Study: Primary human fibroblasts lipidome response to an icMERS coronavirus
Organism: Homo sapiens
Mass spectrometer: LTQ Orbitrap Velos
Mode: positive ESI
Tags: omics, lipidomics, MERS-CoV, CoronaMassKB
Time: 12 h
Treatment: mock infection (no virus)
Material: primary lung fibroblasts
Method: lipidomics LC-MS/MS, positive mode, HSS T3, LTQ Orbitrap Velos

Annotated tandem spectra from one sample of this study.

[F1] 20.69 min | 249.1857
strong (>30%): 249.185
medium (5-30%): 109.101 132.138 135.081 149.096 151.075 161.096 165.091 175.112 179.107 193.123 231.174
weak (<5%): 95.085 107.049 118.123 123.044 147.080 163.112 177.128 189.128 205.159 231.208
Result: Likely formula C16H24O2 ([M+H]+, ion C16H25O2+).
Fragment ions: 95.085 C7H11+ loss of C9H14O2; 107.049 C7H7O+ loss of C9H18O; 109.101 C8H13+ loss of C8H12O2; 123.044 C7H7O2+ loss of C9H18; 135.081 C9H11O+ loss of C7H14O; 147.080 C10H11O+ loss of C6H14O; 149.096 C10H13O+ loss of C6H12O; 151.075 C9H11O2+ loss of C7H14; 161.096 C11H13O+ loss of C5H12O; 163.112 C11H15O+ loss of C5H10O; 165.091 C10H13O2+ loss of C6H12; 175.112 C12H15O+ loss of C4H10O; 177.128 C12H17O+ loss of C4H8O; 179.107 C11H15O2+ loss of C5H10; 189.128 C13H17O+ loss of C3H8O; 193.123 C12H17O2+ loss of C4H8; 205.159 C14H21O+ loss of C2H4O; 231.174 C16H23O+ loss of H2O; 249.185 C16H25O2+ precursor

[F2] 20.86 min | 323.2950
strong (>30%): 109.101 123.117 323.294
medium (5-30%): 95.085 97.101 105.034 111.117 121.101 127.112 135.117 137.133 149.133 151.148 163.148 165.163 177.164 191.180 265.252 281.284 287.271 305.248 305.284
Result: Ion formula C21H39O2+; adduct and structure open.
Fragment ions: 95.085 C7H11+; 97.101 C7H13+; 109.101 C8H13+; 111.117 C8H15+; 121.101 C9H13+; 123.117 C9H15+; 127.112 C8H15O+ loss of C13H24O; 135.117 C10H15+ loss of C11H24O2; 137.133 C10H17+ loss of C11H22O2; 149.133 C11H17+ loss of C10H22O2; 151.148 C11H19+ loss of C10H20O2; 163.148 C12H19+ loss of C9H20O2; 165.163 C12H21+ loss of C9H18O2; 177.164 C13H21+ loss of C8H18O2; 191.180 C14H23+ loss of C7H16O2; 265.252 C18H33O+ loss of C3H6O; 281.284 C19H37O+ loss of C2H2O; 305.284 C21H37O+ loss of H2O; 323.294 C21H39O2+ precursor

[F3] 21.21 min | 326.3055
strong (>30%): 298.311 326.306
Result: Ion formula C20H40NO2+; adduct and structure open.
Fragment ions: 298.311 C19H40NO+ loss of CO; 326.306 C20H40NO2+ precursor

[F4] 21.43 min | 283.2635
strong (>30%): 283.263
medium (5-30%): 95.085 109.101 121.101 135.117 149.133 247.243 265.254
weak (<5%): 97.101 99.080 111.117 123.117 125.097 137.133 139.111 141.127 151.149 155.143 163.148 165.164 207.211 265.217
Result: Likely formula C18H34O2 ([M+H]+, ion C18H35O2+).
Fragment ions: 95.085 C7H11+ loss of C11H24O2; 97.101 C7H13+ loss of C11H22O2; 99.080 C6H11O+ loss of C12H24O; 109.101 C8H13+ loss of C10H22O2; 111.117 C8H15+ loss of C10H20O2; 121.101 C9H13+ loss of C9H22O2; 123.117 C9H15+ loss of C9H20O2; 125.097 C8H13O+ loss of C10H22O; 135.117 C10H15+ loss of C8H20O2; 137.133 C10H17+ loss of C8H18O2; 139.111 C9H15O+ loss of C9H20O; 141.127 C9H17O+ loss of C9H18O; 149.133 C11H17+ loss of C7H18O2; 151.149 C11H19+ loss of C7H16O2; 155.143 C10H19O+ loss of C8H16O; 165.164 C12H21+ loss of C6H14O2; 207.211 C15H27+ loss of C3H8O2; 247.243 C18H31+ loss of 2 H2O; 265.254 C18H33O+ loss of H2O; 283.263 C18H35O2+ precursor

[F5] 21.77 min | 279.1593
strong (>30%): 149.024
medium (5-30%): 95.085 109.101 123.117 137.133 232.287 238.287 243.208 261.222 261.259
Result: Likely formula C16H22O4 ([M+H]+, ion C16H23O4+).
Fragment ions: 95.085 C7H11+ loss of C9H12O4; 109.101 C8H13+ loss of C8H10O4; 123.117 C9H15+ loss of C7H8O4; 137.133 C10H17+ loss of C6H6O4; 149.024 C8H5O3+ loss of C8H18O
Candidates for C16H22O4 [M+H]+, with the chance of each: Dibutyl phthalate, CCCCOC(=O)c1ccccc1C(=O)OCCCC, p=0.30; Diisobutyl phthalate, CC(C)COC(=O)c1ccccc1C(=O)OCC(C)C, p=0.05; something else, p=0.65

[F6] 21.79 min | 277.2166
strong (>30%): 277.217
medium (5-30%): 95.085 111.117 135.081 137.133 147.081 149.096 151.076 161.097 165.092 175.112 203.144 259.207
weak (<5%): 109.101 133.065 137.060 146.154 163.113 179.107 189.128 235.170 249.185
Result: Likely formula C18H28O2 ([M+H]+, ion C18H29O2+).
Fragment ions: 95.085 C7H11+ loss of C11H18O2; 109.101 C8H13+ loss of C10H16O2; 111.117 C8H15+ loss of C10H14O2; 133.065 C9H9O+ loss of C9H20O; 135.081 C9H11O+ loss of C9H18O; 137.060 C8H9O2+ loss of C10H20; 137.133 C10H17+ loss of C8H12O2; 147.081 C10H11O+ loss of C8H18O; 149.096 C10H13O+ loss of C8H16O; 151.076 C9H11O2+ loss of C9H18; 161.097 C11H13O+ loss of C7H16O; 163.113 C11H15O+ loss of C7H14O; 165.092 C10H13O2+ loss of C8H16; 175.112 C12H15O+ loss of C6H14O; 179.107 C11H15O2+ loss of C7H14; 189.128 C13H17O+ loss of C5H12O; 203.144 C14H19O+ loss of C4H10O; 235.170 C15H23O2+ loss of C3H6; 249.185 C16H25O2+ loss of C2H4; 259.207 C18H27O+ loss of H2O; 277.217 C18H29O2+ precursor

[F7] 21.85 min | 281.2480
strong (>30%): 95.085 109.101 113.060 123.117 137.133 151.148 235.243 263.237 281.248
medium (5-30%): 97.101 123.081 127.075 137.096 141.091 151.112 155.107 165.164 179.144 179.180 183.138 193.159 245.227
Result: Ion formula C18H33O2+; adduct and structure open.
Fragment ions: 95.085 C7H11+ loss of C11H22O2; 97.101 C7H13+ loss of C11H20O2; 109.101 C8H13+ loss of C10H20O2; 113.060 C6H9O2+ loss of C12H24; 123.081 C8H11O+ loss of C10H22O; 123.117 C9H15+ loss of C9H18O2; 127.075 C7H11O2+ loss of C11H22; 137.096 C9H13O+ loss of C9H20O; 137.133 C10H17+ loss of C8H16O2; 141.091 C8H13O2+ loss of C10H20; 151.112 C10H15O+ loss of C8H18O; 151.148 C11H19+ loss of C7H14O2; 155.107 C9H15O2+ loss of C9H18; 165.164 C12H21+ loss of C6H12O2; 179.144 C12H19O+ loss of C6H14O; 179.180 C13H23+ loss of C5H10O2; 183.138 C11H19O2+ loss of C7H14; 193.159 C13H21O+ loss of C5H12O; 235.243 C17H31+ loss of CH2O2; 245.227 C18H29+ loss of 2 H2O; 263.237 C18H31O+ loss of H2O; 281.248 C18H33O2+ precursor

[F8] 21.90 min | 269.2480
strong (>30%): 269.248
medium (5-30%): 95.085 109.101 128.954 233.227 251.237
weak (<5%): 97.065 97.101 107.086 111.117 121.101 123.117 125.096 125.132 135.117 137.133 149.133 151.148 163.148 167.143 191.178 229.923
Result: Likely formula C17H32O2 ([M+H]+, ion C17H33O2+).
Fragment ions: 95.085 C7H11+ loss of C10H22O2; 97.065 C6H9O+ loss of C11H24O; 97.101 C7H13+ loss of C10H20O2; 107.086 C8H11+ loss of C9H22O2; 109.101 C8H13+ loss of C9H20O2; 111.117 C8H15+ loss of C9H18O2; 121.101 C9H13+ loss of C8H20O2; 123.117 C9H15+ loss of C8H18O2; 125.096 C8H13O+ loss of C9H20O; 125.132 C9H17+ loss of C8H16O2; 135.117 C10H15+ loss of C7H18O2; 137.133 C10H17+ loss of C7H16O2; 151.148 C11H19+ loss of C6H14O2; 167.143 C11H19O+ loss of C6H14O; 233.227 C17H29+ loss of 2 H2O; 251.237 C17H31O+ loss of H2O; 269.248 C17H33O2+ precursor

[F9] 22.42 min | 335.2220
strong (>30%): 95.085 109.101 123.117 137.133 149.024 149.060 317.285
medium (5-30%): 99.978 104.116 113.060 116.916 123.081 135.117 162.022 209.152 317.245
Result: Likely formula C20H30O4 ([M+H]+, ion C20H31O4+).
Fragment ions: 95.085 C7H11+; 99.978 C3O4+•; 109.101 C8H13+; 113.060 C6H9O2+; 123.081 C8H11O+; 123.117 C9H15+; 135.117 C10H15+; 137.133 C10H17+ loss of C10H14O4; 149.024 C8H5O3+ loss of C12H26O; 149.060 C9H9O2+ loss of C11H22O2

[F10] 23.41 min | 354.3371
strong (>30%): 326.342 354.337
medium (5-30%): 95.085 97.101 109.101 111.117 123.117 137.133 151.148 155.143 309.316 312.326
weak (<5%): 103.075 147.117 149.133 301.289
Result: Likely formula C22H43NO2 ([M+H]+, ion C22H44NO2+).
Fragment ions: 95.085 C7H11+; 97.101 C7H13+; 103.075 C5H11O2+; 109.101 C8H13+; 111.117 C8H15+; 123.117 C9H15+; 137.133 C10H17+; 147.117 C11H15+; 149.133 C11H17+; 151.148 C11H19+; 155.143 C10H19O+ loss of C12H25NO; 301.289 C22H37+ loss of 2 H2O + NH3; 309.316 C21H41O+ loss of CH3NO; 312.326 C20H42NO+ loss of C2H2O; 326.342 C21H44NO+ loss of CO; 354.337 C22H44NO2+ precursor

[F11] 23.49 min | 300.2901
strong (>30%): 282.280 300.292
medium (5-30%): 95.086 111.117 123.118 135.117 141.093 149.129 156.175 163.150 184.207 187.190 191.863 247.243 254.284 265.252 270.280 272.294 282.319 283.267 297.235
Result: Ion formula C18H38NO2+; adduct and structure open.
Fragment ions: 95.086 C7H11+; 111.117 C8H15+ loss of C10H23NO2; 123.118 C9H15+ loss of C9H23NO2; 135.117 C10H15+ loss of C8H23NO2; 156.175 C10H22N+ loss of C8H16O2; 184.207 C12H26N+ loss of C6H12O2; 247.243 C18H31+ loss of 2 H2O + NH3; 254.284 C17H36N+ loss of CH2O2; 265.252 C18H33O+ loss of H2O + NH3; 270.280 C17H36NO+ loss of CH2O; 272.294 C17H38NO+ loss of CO; 282.280 C18H36NO+ loss of H2O; 300.292 C18H38NO2+ precursor

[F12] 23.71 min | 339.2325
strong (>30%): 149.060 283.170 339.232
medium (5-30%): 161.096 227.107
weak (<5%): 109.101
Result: Likely formula C23H30O2 ([M+H]+, ion C23H31O2+). Class: Benzene and substituted derivatives.
Fragment ions: 109.101 C8H13+; 149.060 C9H9O2+ loss of C14H22; 161.096 C11H13O+ loss of C12H18O; 227.107 C15H15O2+ loss of C8H16; 283.170 C19H23O2+ loss of C4H8; 339.232 C23H31O2+ precursor
Candidates for C23H30O2 [M+H]+, with the chance of each: CCOc1ccc(C(=O)c2cc(C(C)(C)C)cc(C(C)(C)C)c2)cc1 (in silico), p=0.12; something else, p=0.88
